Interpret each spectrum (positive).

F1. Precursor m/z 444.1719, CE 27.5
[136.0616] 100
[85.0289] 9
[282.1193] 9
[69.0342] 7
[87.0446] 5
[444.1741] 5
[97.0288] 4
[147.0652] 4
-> Likely formula C17H25N5O9 ([M+H]+, ion C17H26N5O9+). Class: Purine nucleosides. Estimated probability 0.96.
Fragment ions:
- m/z 444.1741 precursor
- m/z 282.1193 C11H16N5O4+
- m/z 136.0616 C5H6N5+
- m/z 87.0446 C4H7O2+
- m/z 85.0289 C4H5O2+
- m/z 69.0342 C4H5O+
Candidates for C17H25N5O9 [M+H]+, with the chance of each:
- 0.05 COC1C(OC2OC(CO)C(O)C(O)C2O)C(CO)OC1n1cnc2c(N)ncnc21 (in silico)
- 0.05 COC1C(CO)OC(n2cnc3c(N)ncnc32)C1OC1OC(CO)C(O)C(O)C1O (in silico)
- 0.90 not listed

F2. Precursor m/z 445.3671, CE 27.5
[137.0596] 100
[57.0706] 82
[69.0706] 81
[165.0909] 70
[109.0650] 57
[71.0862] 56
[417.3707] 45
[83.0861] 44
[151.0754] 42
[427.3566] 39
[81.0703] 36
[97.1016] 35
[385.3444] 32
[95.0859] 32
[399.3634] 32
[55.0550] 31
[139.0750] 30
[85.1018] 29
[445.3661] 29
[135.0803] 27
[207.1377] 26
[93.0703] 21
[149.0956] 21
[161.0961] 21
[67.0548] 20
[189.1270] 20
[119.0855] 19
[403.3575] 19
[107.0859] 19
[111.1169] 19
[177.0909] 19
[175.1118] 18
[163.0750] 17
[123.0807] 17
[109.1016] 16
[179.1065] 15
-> Composition C29H49O3+; not identified further. Class: Prenol lipids. Estimated probability 0.96.
Fragment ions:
- m/z 445.3661 precursor
- m/z 427.3566 C29H47O2+ loss of H2O
- m/z 403.3575 C27H47O2+ loss of C2H2O
- m/z 399.3634 C28H47O+ loss of CH2O2
- m/z 207.1377 C13H19O2+
- m/z 189.1270 C13H17O+
- m/z 179.1065 C11H15O2+
- m/z 177.0909 C11H13O2+
- m/z 175.1118 C12H15O+
- m/z 165.0909 C10H13O2+
- m/z 163.0750 C10H11O2+
- m/z 161.0961 C11H13O+
- m/z 151.0754 C9H11O2+
- m/z 149.0956 C10H13O+
- m/z 139.0750 C8H11O2+
- m/z 137.0596 C8H9O2+
- m/z 135.0803 C9H11O+
- m/z 123.0807 C8H11O+
- m/z 119.0855 C9H11+
- m/z 111.1169 C8H15+
- m/z 109.1016 C8H13+
- m/z 109.0650 C7H9O+
- m/z 107.0859 C8H11+
- m/z 97.1016 C7H13+
- m/z 95.0859 C7H11+
- m/z 93.0703 C7H9+
- m/z 85.1018 C6H13+
- m/z 83.0861 C6H11+
- m/z 81.0703 C6H9+
- m/z 71.0862 C5H11+
- m/z 69.0706 C5H9+
- m/z 67.0548 C5H7+
- m/z 57.0706 C4H9+
- m/z 55.0550 C4H7+
Candidates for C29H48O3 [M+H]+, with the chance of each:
- 0.08 Cc1c(OC=O)cc2c(c1C)OC(C)(CCCC(C)CCCC(C)CCCC(C)C)CC2
- 0.05 Cc1cc2c(c(C)c1OC=O)CCC(C)(CCCC(C)CCCC(C)CCCC(C)C)O2
- 0.04 CC(=O)Oc1cc(C)c2c(c1)CCC(C)(CCCC(C)CCCC(C)CCCC(C)C)O2
- 0.04 Cc1c(C)c2c(c(C=O)c1O)CCC(C)(CCCC(C)CCCC(C)CCCC(C)C)O2
- 0.79 not listed

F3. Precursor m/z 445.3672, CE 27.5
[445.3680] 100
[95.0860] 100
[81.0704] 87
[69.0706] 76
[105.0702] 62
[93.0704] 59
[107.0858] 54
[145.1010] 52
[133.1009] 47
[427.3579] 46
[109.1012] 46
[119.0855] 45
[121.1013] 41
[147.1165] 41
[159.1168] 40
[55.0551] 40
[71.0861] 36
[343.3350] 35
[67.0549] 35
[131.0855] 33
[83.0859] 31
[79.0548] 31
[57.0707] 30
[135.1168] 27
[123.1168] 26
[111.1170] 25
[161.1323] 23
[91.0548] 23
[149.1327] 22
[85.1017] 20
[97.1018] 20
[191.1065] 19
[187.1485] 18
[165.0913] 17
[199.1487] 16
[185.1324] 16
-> Composition C29H49O3+; not identified further. Estimated probability 1.00.
Fragment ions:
- m/z 445.3680 precursor
- m/z 427.3579 C29H47O2+ loss of H2O
- m/z 343.3350 C25H43+
- m/z 199.1487 C15H19+
- m/z 191.1065 C12H15O2+
- m/z 187.1485 C14H19+
- m/z 185.1324 C14H17+
- m/z 165.0913 C10H13O2+
- m/z 161.1323 C12H17+
- m/z 159.1168 C12H15+
- m/z 149.1327 C11H17+
- m/z 147.1165 C11H15+
- m/z 145.1010 C11H13+
- m/z 135.1168 C10H15+
- m/z 133.1009 C10H13+
- m/z 131.0855 C10H11+
- m/z 123.1168 C9H15+
- m/z 121.1013 C9H13+
- m/z 119.0855 C9H11+
- m/z 111.1170 C8H15+
- m/z 109.1012 C8H13+
- m/z 107.0858 C8H11+
- m/z 105.0702 C8H9+
- m/z 97.1018 C7H13+
- m/z 95.0860 C7H11+
- m/z 93.0704 C7H9+
- m/z 91.0548 C7H7+
- m/z 85.1017 C6H13+
- m/z 83.0859 C6H11+
- m/z 81.0704 C6H9+
- m/z 79.0548 C6H7+
- m/z 71.0861 C5H11+
- m/z 69.0706 C5H9+
- m/z 67.0549 C5H7+
- m/z 57.0707 C4H9+
- m/z 55.0551 C4H7+

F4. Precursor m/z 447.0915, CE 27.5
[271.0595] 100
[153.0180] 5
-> Likely formula C21H18O11 ([M+H]+, ion C21H19O11+). Estimated probability 0.99.
Fragment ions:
- m/z 271.0595 C15H11O5+
- m/z 153.0180 C7H5O4+
Candidates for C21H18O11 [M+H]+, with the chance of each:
- 0.16 O=C(O)C1OC(Oc2cc(O)c3c(=O)c(-c4ccc(O)cc4)coc3c2)C(O)C(O)C1O
- 0.84 not listed

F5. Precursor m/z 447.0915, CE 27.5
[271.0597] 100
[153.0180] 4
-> Likely formula C21H18O11 ([M+H]+, ion C21H19O11+). Estimated probability 0.99.
Fragment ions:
- m/z 271.0597 C15H11O5+
- m/z 153.0180 C7H5O4+
Candidates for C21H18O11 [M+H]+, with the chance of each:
- 0.16 O=C(O)C1OC(Oc2cc(O)c3c(=O)c(-c4ccc(O)cc4)coc3c2)C(O)C(O)C1O
- 0.84 not listed

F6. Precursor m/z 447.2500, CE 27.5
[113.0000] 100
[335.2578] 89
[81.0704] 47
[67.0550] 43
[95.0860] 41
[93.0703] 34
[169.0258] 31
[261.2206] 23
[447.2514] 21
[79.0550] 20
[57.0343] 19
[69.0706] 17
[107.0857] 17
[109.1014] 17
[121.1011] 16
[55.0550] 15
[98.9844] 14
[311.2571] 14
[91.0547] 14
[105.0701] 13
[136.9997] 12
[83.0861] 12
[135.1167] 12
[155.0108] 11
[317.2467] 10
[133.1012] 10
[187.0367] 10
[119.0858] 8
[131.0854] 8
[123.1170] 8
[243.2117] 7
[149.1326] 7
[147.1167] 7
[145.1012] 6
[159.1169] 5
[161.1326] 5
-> Likely formula C22H39O7P ([M+H]+, ion C22H40O7P+). Class: Glycerophospholipids. Estimated probability 0.95.
Fragment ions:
- m/z 447.2514 precursor
- m/z 335.2578 C21H35O3+
- m/z 317.2467 C21H33O2+
- m/z 261.2206 C18H29O+
- m/z 243.2117 C18H27+
- m/z 187.0367 C4H12O6P+
- m/z 169.0258 C4H10O5P+
- m/z 161.1326 C12H17+
- m/z 159.1169 C12H15+
- m/z 155.0108 C3H8O5P+
- m/z 149.1326 C11H17+
- m/z 147.1167 C11H15+
- m/z 145.1012 C11H13+
- m/z 136.9997 C3H6O4P+
- m/z 135.1167 C10H15+
- m/z 133.1012 C10H13+
- m/z 131.0854 C10H11+
- m/z 123.1170 C9H15+
- m/z 121.1011 C9H13+
- m/z 119.0858 C9H11+
- m/z 113.0000 CH6O4P+
- m/z 109.1014 C8H13+
- m/z 107.0857 C8H11+
- m/z 105.0701 C8H9+
- m/z 98.9844 H4O4P+
- m/z 95.0860 C7H11+
- m/z 93.0703 C7H9+
- m/z 91.0547 C7H7+
- m/z 83.0861 C6H11+
- m/z 81.0704 C6H9+
- m/z 79.0550 C6H7+
- m/z 69.0706 C5H9+
- m/z 67.0550 C5H7+
- m/z 57.0343 C3H5O+
- m/z 55.0550 C4H7+
Candidates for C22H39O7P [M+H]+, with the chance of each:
- 0.11 CCC=CCC=CCC=CCCCCCCCC(=O)OCC(O)COP(=O)(O)OC (in silico)
- 0.04 CCC=CCC=CCC=CCCCCCCCC(=O)OC(CO)COP(=O)(O)OC (in silico)
- 0.85 not listed

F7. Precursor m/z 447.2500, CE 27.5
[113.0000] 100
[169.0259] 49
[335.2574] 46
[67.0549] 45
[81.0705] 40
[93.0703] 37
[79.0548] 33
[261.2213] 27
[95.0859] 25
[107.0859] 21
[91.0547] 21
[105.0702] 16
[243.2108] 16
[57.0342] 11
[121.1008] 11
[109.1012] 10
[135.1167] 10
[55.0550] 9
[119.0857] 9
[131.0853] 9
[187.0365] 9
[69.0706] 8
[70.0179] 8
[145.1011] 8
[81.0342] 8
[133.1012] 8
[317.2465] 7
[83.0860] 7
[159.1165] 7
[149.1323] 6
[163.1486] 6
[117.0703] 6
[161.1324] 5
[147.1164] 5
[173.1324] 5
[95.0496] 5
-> Likely formula C22H39O7P ([M+H]+, ion C22H40O7P+). Estimated probability 0.95.
Fragment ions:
- m/z 335.2574 C21H35O3+
- m/z 261.2213 C18H29O+
- m/z 243.2108 C18H27+
- m/z 187.0365 C4H12O6P+
- m/z 173.1324 C13H17+
- m/z 169.0259 C4H10O5P+
- m/z 163.1486 C12H19+
- m/z 161.1324 C12H17+
- m/z 159.1165 C12H15+
- m/z 149.1323 C11H17+
- m/z 147.1164 C11H15+
- m/z 145.1011 C11H13+
- m/z 135.1167 C10H15+
- m/z 133.1012 C10H13+
- m/z 131.0853 C10H11+
- m/z 121.1008 C9H13+
- m/z 119.0857 C9H11+
- m/z 117.0703 C9H9+
- m/z 113.0000 CH6O4P+
- m/z 109.1012 C8H13+
- m/z 107.0859 C8H11+
- m/z 105.0702 C8H9+
- m/z 95.0859 C7H11+
- m/z 95.0496 C6H7O+
- m/z 93.0703 C7H9+
- m/z 91.0547 C7H7+
- m/z 83.0860 C6H11+
- m/z 81.0705 C6H9+
- m/z 81.0342 C5H5O+
- m/z 79.0548 C6H7+
- m/z 69.0706 C5H9+
- m/z 67.0549 C5H7+
- m/z 57.0342 C3H5O+
- m/z 55.0550 C4H7+
Candidates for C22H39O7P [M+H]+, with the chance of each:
- 0.11 CCC=CCC=CCC=CCCCCCCCC(=O)OCC(O)COP(=O)(O)OC (in silico)
- 0.04 CCC=CCC=CCC=CCCCCCCCC(=O)OC(CO)COP(=O)(O)OC (in silico)
- 0.85 not listed

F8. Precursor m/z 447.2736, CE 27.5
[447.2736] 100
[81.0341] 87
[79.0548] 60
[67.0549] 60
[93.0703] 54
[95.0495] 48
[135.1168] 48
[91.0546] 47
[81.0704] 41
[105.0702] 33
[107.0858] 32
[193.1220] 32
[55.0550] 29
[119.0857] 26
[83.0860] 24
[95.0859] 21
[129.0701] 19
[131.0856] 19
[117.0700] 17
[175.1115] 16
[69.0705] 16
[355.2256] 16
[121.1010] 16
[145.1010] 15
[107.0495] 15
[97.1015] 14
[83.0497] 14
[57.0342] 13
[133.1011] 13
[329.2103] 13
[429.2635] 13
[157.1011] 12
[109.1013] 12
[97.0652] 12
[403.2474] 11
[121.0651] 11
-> Composition C26H39O6+; not identified further. Estimated probability 0.99.
Fragment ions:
- m/z 447.2736 precursor
- m/z 429.2635 C26H37O5+ loss of H2O
- m/z 403.2474 C24H35O5+ loss of C2H4O
- m/z 329.2103 C21H29O3+
- m/z 193.1220 C12H17O2+
- m/z 175.1115 C12H15O+
- m/z 157.1011 C12H13+
- m/z 145.1010 C11H13+
- m/z 135.1168 C10H15+
- m/z 133.1011 C10H13+
- m/z 131.0856 C10H11+
- m/z 129.0701 C10H9+
- m/z 121.1010 C9H13+
- m/z 121.0651 C8H9O+
- m/z 119.0857 C9H11+
- m/z 117.0700 C9H9+
- m/z 109.1013 C8H13+
- m/z 107.0858 C8H11+
- m/z 107.0495 C7H7O+
- m/z 105.0702 C8H9+
- m/z 97.1015 C7H13+
- m/z 97.0652 C6H9O+
- m/z 95.0859 C7H11+
- m/z 95.0495 C6H7O+
- m/z 93.0703 C7H9+
- m/z 91.0546 C7H7+
- m/z 83.0860 C6H11+
- m/z 83.0497 C5H7O+
- m/z 81.0704 C6H9+
- m/z 81.0341 C5H5O+
- m/z 79.0548 C6H7+
- m/z 69.0705 C5H9+
- m/z 67.0549 C5H7+
- m/z 57.0342 C3H5O+
- m/z 55.0550 C4H7+

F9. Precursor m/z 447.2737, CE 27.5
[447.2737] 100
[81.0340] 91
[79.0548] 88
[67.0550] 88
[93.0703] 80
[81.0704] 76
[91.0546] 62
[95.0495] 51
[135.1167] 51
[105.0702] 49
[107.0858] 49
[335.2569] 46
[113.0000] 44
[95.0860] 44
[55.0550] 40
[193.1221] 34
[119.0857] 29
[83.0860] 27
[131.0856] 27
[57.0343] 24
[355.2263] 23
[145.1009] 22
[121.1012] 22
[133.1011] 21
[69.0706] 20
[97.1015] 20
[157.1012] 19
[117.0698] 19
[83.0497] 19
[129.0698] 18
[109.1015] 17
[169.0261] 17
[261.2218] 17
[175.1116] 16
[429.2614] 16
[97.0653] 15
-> Composition C26H39O6+; not identified further. Estimated probability 0.99.
Fragment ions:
- m/z 447.2737 precursor
- m/z 355.2263 C23H31O3+ loss of C3H8O3
- m/z 261.2218 C18H29O+
- m/z 193.1221 C12H17O2+
- m/z 175.1116 C12H15O+
- m/z 157.1012 C12H13+
- m/z 145.1009 C11H13+
- m/z 135.1167 C10H15+
- m/z 133.1011 C10H13+
- m/z 131.0856 C10H11+
- m/z 129.0698 C10H9+
- m/z 121.1012 C9H13+
- m/z 119.0857 C9H11+
- m/z 117.0698 C9H9+
- m/z 109.1015 C8H13+
- m/z 107.0858 C8H11+
- m/z 105.0702 C8H9+
- m/z 97.1015 C7H13+
- m/z 97.0653 C6H9O+
- m/z 95.0860 C7H11+
- m/z 95.0495 C6H7O+
- m/z 93.0703 C7H9+
- m/z 91.0546 C7H7+
- m/z 83.0860 C6H11+
- m/z 83.0497 C5H7O+
- m/z 81.0704 C6H9+
- m/z 81.0340 C5H5O+
- m/z 79.0548 C6H7+
- m/z 69.0706 C5H9+
- m/z 67.0550 C5H7+
- m/z 57.0343 C3H5O+
- m/z 55.0550 C4H7+

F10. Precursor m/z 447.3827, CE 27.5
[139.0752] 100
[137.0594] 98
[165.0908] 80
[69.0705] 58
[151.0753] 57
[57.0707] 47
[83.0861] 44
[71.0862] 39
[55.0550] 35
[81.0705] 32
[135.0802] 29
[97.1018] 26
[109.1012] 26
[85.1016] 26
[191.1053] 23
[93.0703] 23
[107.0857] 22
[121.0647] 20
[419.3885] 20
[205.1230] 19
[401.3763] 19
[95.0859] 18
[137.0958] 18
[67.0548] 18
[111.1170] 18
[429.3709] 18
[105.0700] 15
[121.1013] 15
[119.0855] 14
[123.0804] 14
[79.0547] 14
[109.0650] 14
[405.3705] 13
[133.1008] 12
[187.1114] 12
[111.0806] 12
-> Composition C29H51O3+; not identified further. Estimated probability 0.96.
Fragment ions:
- m/z 419.3885 C28H51O2+ loss of CO
- m/z 205.1230 C13H17O2+
- m/z 187.1114 C13H15O+
- m/z 165.0908 C10H13O2+
- m/z 151.0753 C9H11O2+
- m/z 139.0752 C8H11O2+
- m/z 137.0958 C9H13O+
- m/z 137.0594 C8H9O2+
- m/z 135.0802 C9H11O+
- m/z 133.1008 C10H13+
- m/z 123.0804 C8H11O+
- m/z 121.1013 C9H13+
- m/z 121.0647 C8H9O+
- m/z 119.0855 C9H11+
- m/z 111.1170 C8H15+
- m/z 111.0806 C7H11O+
- m/z 109.1012 C8H13+
- m/z 109.0650 C7H9O+
- m/z 107.0857 C8H11+
- m/z 105.0700 C8H9+
- m/z 97.1018 C7H13+
- m/z 95.0859 C7H11+
- m/z 93.0703 C7H9+
- m/z 85.1016 C6H13+
- m/z 83.0861 C6H11+
- m/z 81.0705 C6H9+
- m/z 79.0547 C6H7+
- m/z 71.0862 C5H11+
- m/z 69.0705 C5H9+
- m/z 67.0548 C5H7+
- m/z 57.0707 C4H9+
- m/z 55.0550 C4H7+

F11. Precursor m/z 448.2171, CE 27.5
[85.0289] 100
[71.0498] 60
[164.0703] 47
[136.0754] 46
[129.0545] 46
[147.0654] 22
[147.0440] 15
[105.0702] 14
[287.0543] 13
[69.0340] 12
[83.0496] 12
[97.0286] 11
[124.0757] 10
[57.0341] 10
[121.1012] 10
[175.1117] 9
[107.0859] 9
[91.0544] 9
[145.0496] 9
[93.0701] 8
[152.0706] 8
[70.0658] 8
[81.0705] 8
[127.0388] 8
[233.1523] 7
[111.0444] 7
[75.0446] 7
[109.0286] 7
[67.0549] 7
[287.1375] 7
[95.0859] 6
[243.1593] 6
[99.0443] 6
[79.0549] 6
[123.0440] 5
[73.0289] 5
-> Composition C20H34NO10+; not identified further. Estimated probability 1.00.
Fragment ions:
- m/z 243.1593 C13H23O4+
- m/z 175.1117 C12H15O+
- m/z 164.0703 C9H10NO2+
- m/z 152.0706 C8H10NO2+
- m/z 147.0654 C6H11O4+
- m/z 147.0440 C9H7O2+
- m/z 145.0496 C6H9O4+
- m/z 129.0545 C6H9O3+
- m/z 127.0388 C6H7O3+
- m/z 123.0440 C7H7O2+
- m/z 121.1012 C9H13+
- m/z 111.0444 C6H7O2+
- m/z 109.0286 C6H5O2+
- m/z 107.0859 C8H11+
- m/z 105.0702 C8H9+
- m/z 99.0443 C5H7O2+
- m/z 97.0286 C5H5O2+
- m/z 95.0859 C7H11+
- m/z 93.0701 C7H9+
- m/z 91.0544 C7H7+
- m/z 85.0289 C4H5O2+
- m/z 83.0496 C5H7O+
- m/z 81.0705 C6H9+
- m/z 79.0549 C6H7+
- m/z 75.0446 C3H7O2+
- m/z 73.0289 C3H5O2+
- m/z 71.0498 C4H7O+
- m/z 69.0340 C4H5O+
- m/z 67.0549 C5H7+
- m/z 57.0341 C3H5O+

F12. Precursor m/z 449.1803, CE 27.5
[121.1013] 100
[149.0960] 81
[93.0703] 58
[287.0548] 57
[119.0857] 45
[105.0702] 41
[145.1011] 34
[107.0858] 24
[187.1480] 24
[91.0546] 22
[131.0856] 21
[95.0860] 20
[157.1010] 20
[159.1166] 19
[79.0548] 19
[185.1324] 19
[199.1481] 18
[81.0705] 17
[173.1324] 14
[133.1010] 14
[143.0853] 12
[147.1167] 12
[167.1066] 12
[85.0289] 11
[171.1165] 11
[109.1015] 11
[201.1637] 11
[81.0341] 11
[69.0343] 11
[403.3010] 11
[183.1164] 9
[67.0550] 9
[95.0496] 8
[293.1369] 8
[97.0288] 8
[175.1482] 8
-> Composition C23H29O9+; not identified further. Estimated probability 0.99.
Fragment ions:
- m/z 287.0548 C15H11O6+
- m/z 201.1637 C15H21+
- m/z 199.1481 C15H19+
- m/z 187.1480 C14H19+
- m/z 185.1324 C14H17+
- m/z 183.1164 C14H15+
- m/z 175.1482 C13H19+
- m/z 173.1324 C13H17+
- m/z 171.1165 C13H15+
- m/z 167.1066 C10H15O2+
- m/z 159.1166 C12H15+
- m/z 157.1010 C12H13+
- m/z 149.0960 C10H13O+
- m/z 147.1167 C11H15+
- m/z 145.1011 C11H13+
- m/z 143.0853 C11H11+
- m/z 133.1010 C10H13+
- m/z 131.0856 C10H11+
- m/z 121.1013 C9H13+
- m/z 119.0857 C9H11+
- m/z 109.1015 C8H13+
- m/z 107.0858 C8H11+
- m/z 105.0702 C8H9+
- m/z 97.0288 C5H5O2+
- m/z 95.0860 C7H11+
- m/z 95.0496 C6H7O+
- m/z 93.0703 C7H9+
- m/z 91.0546 C7H7+
- m/z 85.0289 C4H5O2+
- m/z 81.0705 C6H9+
- m/z 81.0341 C5H5O+
- m/z 79.0548 C6H7+
- m/z 69.0343 C4H5O+
- m/z 67.0550 C5H7+

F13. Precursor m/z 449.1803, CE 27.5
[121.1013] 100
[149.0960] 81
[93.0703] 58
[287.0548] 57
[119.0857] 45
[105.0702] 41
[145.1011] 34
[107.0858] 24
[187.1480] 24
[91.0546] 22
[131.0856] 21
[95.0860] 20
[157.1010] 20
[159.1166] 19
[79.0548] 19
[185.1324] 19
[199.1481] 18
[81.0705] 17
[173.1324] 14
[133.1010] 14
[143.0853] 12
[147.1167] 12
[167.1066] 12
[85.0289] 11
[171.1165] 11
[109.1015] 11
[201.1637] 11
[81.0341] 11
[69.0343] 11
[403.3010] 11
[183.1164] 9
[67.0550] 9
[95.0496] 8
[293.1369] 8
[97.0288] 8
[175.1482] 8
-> Composition C23H29O9+; not identified further. Estimated probability 0.99.
Fragment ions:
- m/z 287.0548 C15H11O6+
- m/z 201.1637 C15H21+
- m/z 199.1481 C15H19+
- m/z 187.1480 C14H19+
- m/z 185.1324 C14H17+
- m/z 183.1164 C14H15+
- m/z 175.1482 C13H19+
- m/z 173.1324 C13H17+
- m/z 171.1165 C13H15+
- m/z 167.1066 C10H15O2+
- m/z 159.1166 C12H15+
- m/z 157.1010 C12H13+
- m/z 149.0960 C10H13O+
- m/z 147.1167 C11H15+
- m/z 145.1011 C11H13+
- m/z 143.0853 C11H11+
- m/z 133.1010 C10H13+
- m/z 131.0856 C10H11+
- m/z 121.1013 C9H13+
- m/z 119.0857 C9H11+
- m/z 109.1015 C8H13+
- m/z 107.0858 C8H11+
- m/z 105.0702 C8H9+
- m/z 97.0288 C5H5O2+
- m/z 95.0860 C7H11+
- m/z 95.0496 C6H7O+
- m/z 93.0703 C7H9+
- m/z 91.0546 C7H7+
- m/z 85.0289 C4H5O2+
- m/z 81.0705 C6H9+
- m/z 81.0341 C5H5O+
- m/z 79.0548 C6H7+
- m/z 69.0343 C4H5O+
- m/z 67.0550 C5H7+

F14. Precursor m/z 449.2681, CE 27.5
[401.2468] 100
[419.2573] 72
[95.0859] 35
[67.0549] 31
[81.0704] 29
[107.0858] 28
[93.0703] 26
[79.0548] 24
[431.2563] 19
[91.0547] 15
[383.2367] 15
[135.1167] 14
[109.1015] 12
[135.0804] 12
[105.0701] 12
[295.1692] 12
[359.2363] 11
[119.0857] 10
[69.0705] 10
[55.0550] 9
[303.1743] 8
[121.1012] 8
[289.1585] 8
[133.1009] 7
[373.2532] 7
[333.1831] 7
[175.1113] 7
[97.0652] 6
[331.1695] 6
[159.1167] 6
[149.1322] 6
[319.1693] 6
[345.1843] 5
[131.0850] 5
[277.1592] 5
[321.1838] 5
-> Tentative composition C29H37O4+. Estimated probability 0.83.
Fragment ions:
- m/z 419.2573 C28H35O3+ loss of CH2O
- m/z 401.2468 C28H33O2+ loss of CH4O2
- m/z 383.2367 C28H31O+ loss of CH6O3
- m/z 373.2532 C27H33O+ loss of C2H4O3
- m/z 359.2363 C26H31O+ loss of C3H6O3
- m/z 345.1843 C24H25O2+
- m/z 331.1695 C23H23O2+
- m/z 319.1693 C22H23O2+
- m/z 303.1743 C22H23O+
- m/z 295.1692 C20H23O2+
- m/z 289.1585 C21H21O+
- m/z 277.1592 C20H21O+
- m/z 175.1113 C12H15O+
- m/z 159.1167 C12H15+
- m/z 149.1322 C11H17+
- m/z 135.1167 C10H15+
- m/z 135.0804 C9H11O+
- m/z 133.1009 C10H13+
- m/z 131.0850 C10H11+
- m/z 121.1012 C9H13+
- m/z 119.0857 C9H11+
- m/z 109.1015 C8H13+
- m/z 107.0858 C8H11+
- m/z 105.0701 C8H9+
- m/z 97.0652 C6H9O+
- m/z 95.0859 C7H11+
- m/z 93.0703 C7H9+
- m/z 91.0547 C7H7+
- m/z 81.0704 C6H9+
- m/z 79.0548 C6H7+
- m/z 69.0705 C5H9+
- m/z 67.0549 C5H7+
- m/z 55.0550 C4H7+

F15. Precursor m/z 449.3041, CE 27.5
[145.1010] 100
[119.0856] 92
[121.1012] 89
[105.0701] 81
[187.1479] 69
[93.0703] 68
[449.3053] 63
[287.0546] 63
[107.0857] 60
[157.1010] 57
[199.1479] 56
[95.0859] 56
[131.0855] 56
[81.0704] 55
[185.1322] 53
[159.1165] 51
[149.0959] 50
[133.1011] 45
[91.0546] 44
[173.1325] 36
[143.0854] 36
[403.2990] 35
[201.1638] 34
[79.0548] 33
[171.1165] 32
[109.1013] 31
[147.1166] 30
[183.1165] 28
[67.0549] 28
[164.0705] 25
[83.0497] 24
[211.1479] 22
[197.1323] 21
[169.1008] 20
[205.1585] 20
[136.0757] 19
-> Level 3: related to the [M+H-H2O]+ ion of enoxolone, CC1(C(=O)O)CCC2(C)CCC3(C)C(=CC(=O)C4C5(C)CCC(O)C(C)(C)C5CCC43C)C2C1, with -H4 (-4.0313 Da). Ion formula C30H41O3+. The formula is firmer than the structure. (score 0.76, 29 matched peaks).
Fragment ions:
- m/z 449.3053 precursor
- m/z 403.2990 C29H39O+ loss of CH2O2
- m/z 201.1638 C15H21+
- m/z 199.1479 C15H19+
- m/z 197.1323 C15H17+
- m/z 187.1479 C14H19+
- m/z 185.1322 C14H17+
- m/z 183.1165 C14H15+
- m/z 173.1325 C13H17+
- m/z 171.1165 C13H15+
- m/z 169.1008 C13H13+
- m/z 159.1165 C12H15+
- m/z 157.1010 C12H13+
- m/z 149.0959 C10H13O+
- m/z 147.1166 C11H15+
- m/z 145.1010 C11H13+
- m/z 143.0854 C11H11+
- m/z 133.1011 C10H13+
- m/z 131.0855 C10H11+
- m/z 121.1012 C9H13+
- m/z 119.0856 C9H11+
- m/z 109.1013 C8H13+
- m/z 107.0857 C8H11+
- m/z 105.0701 C8H9+
- m/z 95.0859 C7H11+
- m/z 93.0703 C7H9+
- m/z 91.0546 C7H7+
- m/z 81.0704 C6H9+
- m/z 79.0548 C6H7+
- m/z 67.0549 C5H7+

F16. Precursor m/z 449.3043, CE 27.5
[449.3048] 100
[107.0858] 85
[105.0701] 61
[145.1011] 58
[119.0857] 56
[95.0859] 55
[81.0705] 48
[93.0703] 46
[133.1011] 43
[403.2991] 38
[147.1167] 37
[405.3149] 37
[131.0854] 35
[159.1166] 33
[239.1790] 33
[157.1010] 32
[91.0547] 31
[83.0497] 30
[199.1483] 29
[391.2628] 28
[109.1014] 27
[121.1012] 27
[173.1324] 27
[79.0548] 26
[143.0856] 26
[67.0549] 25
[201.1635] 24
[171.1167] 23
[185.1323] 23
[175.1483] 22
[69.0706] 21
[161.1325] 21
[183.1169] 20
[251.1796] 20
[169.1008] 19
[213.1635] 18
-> Formula only (level 4): ion C30H41O3+; adduct uncertain.
Fragment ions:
- m/z 449.3048 precursor
- m/z 405.3149 C29H41O+ loss of CO2
- m/z 403.2991 C29H39O+ loss of CH2O2
- m/z 391.2628 C27H35O2+ loss of C3H6O
- m/z 251.1796 C19H23+
- m/z 239.1790 C18H23+
- m/z 213.1635 C16H21+
- m/z 201.1635 C15H21+
- m/z 199.1483 C15H19+
- m/z 185.1323 C14H17+
- m/z 183.1169 C14H15+
- m/z 175.1483 C13H19+
- m/z 173.1324 C13H17+
- m/z 171.1167 C13H15+
- m/z 169.1008 C13H13+
- m/z 161.1325 C12H17+
- m/z 159.1166 C12H15+
- m/z 157.1010 C12H13+
- m/z 147.1167 C11H15+
- m/z 145.1011 C11H13+
- m/z 143.0856 C11H11+
- m/z 133.1011 C10H13+
- m/z 131.0854 C10H11+
- m/z 121.1012 C9H13+
- m/z 119.0857 C9H11+
- m/z 109.1014 C8H13+
- m/z 107.0858 C8H11+
- m/z 105.0701 C8H9+
- m/z 95.0859 C7H11+
- m/z 93.0703 C7H9+
- m/z 91.0547 C7H7+
- m/z 83.0497 C5H7O+
- m/z 81.0705 C6H9+
- m/z 79.0548 C6H7+
- m/z 69.0706 C5H9+
- m/z 67.0549 C5H7+

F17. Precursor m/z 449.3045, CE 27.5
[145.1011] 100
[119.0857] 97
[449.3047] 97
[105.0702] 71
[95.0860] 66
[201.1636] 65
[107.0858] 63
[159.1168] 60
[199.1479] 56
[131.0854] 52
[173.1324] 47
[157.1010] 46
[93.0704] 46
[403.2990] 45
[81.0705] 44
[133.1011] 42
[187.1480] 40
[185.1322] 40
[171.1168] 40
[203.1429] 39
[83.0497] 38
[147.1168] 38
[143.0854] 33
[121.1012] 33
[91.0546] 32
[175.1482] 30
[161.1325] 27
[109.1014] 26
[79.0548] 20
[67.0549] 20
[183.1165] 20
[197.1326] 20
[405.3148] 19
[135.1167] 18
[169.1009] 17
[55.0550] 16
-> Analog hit: enoxolone | CC1(C(=O)O)CCC2(C)CCC3(C)C(=CC(=O)C4C5(C)CCC(O)C(C)(C)C5CCC43C)C2C1 | [M+H-H2O]+ | delta -4.0313 | -H4. That gives C30H41O3+. Treat the relationship as a lead only. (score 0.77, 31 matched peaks).
Fragment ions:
- m/z 449.3047 precursor
- m/z 403.2990 C29H39O+ loss of CH2O2
- m/z 201.1636 C15H21+
- m/z 199.1479 C15H19+
- m/z 197.1326 C15H17+
- m/z 187.1480 C14H19+
- m/z 185.1322 C14H17+
- m/z 183.1165 C14H15+
- m/z 175.1482 C13H19+
- m/z 173.1324 C13H17+
- m/z 171.1168 C13H15+
- m/z 169.1009 C13H13+
- m/z 161.1325 C12H17+
- m/z 159.1168 C12H15+
- m/z 157.1010 C12H13+
- m/z 147.1168 C11H15+
- m/z 145.1011 C11H13+
- m/z 143.0854 C11H11+
- m/z 135.1167 C10H15+
- m/z 133.1011 C10H13+
- m/z 131.0854 C10H11+
- m/z 121.1012 C9H13+
- m/z 119.0857 C9H11+
- m/z 109.1014 C8H13+
- m/z 107.0858 C8H11+
- m/z 105.0702 C8H9+
- m/z 95.0860 C7H11+
- m/z 93.0704 C7H9+
- m/z 91.0546 C7H7+
- m/z 81.0705 C6H9+
- m/z 79.0548 C6H7+
- m/z 67.0549 C5H7+
- m/z 55.0550 C4H7+

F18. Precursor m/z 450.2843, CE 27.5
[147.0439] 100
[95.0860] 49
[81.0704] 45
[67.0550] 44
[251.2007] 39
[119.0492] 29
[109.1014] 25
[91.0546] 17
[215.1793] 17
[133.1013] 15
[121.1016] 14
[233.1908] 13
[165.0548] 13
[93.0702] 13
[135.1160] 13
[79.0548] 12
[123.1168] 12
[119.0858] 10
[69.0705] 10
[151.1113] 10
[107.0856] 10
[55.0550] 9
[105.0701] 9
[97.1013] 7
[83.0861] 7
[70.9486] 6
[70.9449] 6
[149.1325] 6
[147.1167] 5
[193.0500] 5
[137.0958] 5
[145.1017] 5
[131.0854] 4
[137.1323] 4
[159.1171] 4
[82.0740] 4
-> Likely formula C25H36O6 ([M+NH4]+, ion C25H40NO6+). Estimated probability 0.97.
Fragment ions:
- m/z 251.2007 C16H27O2+
- m/z 233.1908 C16H25O+
- m/z 215.1793 C16H23+
- m/z 193.0500 C10H9O4+
- m/z 165.0548 C9H9O3+
- m/z 159.1171 C12H15+
- m/z 151.1113 C10H15O+
- m/z 149.1325 C11H17+
- m/z 147.1167 C11H15+
- m/z 147.0439 C9H7O2+
- m/z 145.1017 C11H13+
- m/z 137.1323 C10H17+
- m/z 137.0958 C9H13O+
- m/z 135.1160 C10H15+
- m/z 133.1013 C10H13+
- m/z 131.0854 C10H11+
- m/z 123.1168 C9H15+
- m/z 121.1016 C9H13+
- m/z 119.0858 C9H11+
- m/z 119.0492 C8H7O+
- m/z 109.1014 C8H13+
- m/z 107.0856 C8H11+
- m/z 105.0701 C8H9+
- m/z 97.1013 C7H13+
- m/z 95.0860 C7H11+
- m/z 93.0702 C7H9+
- m/z 91.0546 C7H7+
- m/z 83.0861 C6H11+
- m/z 81.0704 C6H9+
- m/z 79.0548 C6H7+
- m/z 69.0705 C5H9+
- m/z 67.0550 C5H7+
- m/z 55.0550 C4H7+

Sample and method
Species named by the depositors: Catalpa ovata
Mass spectrometer: Q Exactive
Data set: Reference metabolome of Catalpa ovata, several tissues, redundant spectra removed
